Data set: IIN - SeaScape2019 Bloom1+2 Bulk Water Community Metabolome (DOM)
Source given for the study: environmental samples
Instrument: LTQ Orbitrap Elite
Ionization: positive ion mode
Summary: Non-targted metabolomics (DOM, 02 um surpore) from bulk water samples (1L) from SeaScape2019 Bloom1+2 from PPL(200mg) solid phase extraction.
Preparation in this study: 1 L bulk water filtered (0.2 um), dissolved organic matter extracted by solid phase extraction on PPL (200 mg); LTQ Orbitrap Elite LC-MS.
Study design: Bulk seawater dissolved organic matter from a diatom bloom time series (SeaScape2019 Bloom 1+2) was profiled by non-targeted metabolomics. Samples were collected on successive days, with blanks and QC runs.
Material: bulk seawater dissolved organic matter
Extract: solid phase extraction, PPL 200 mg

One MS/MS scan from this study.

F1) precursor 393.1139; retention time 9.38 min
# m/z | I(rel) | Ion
143.034 | 8 | C6H7O4+
149.023 | 31 | C8H5O3+
189.055 | 10 | C11H9O3+
193.049 | 139 | C10H9O4+
233.080 | 8 | C13H13O4+
277.068 | 13 | C12H14NaO6+
305.063 | 6 | C13H14NaO7+ (C4H8O2 lost)
311.022 | 6 | 
311.163 | 5 | 
329.174 | 7 | 
347.150 | 5 | 
347.185 | 5 | 
357.168 | 6 | 
375.181 | 12 | 
393.112 | 999 | C17H22NaO9+ (precursor)
What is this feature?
C17H22NaO9+; most likely C17H22O9 as [M+Na]+. No structure assigned. Class: Benzene and substituted derivatives. Another ion of the same compound would help confirm this. Estimated probability 0.91.
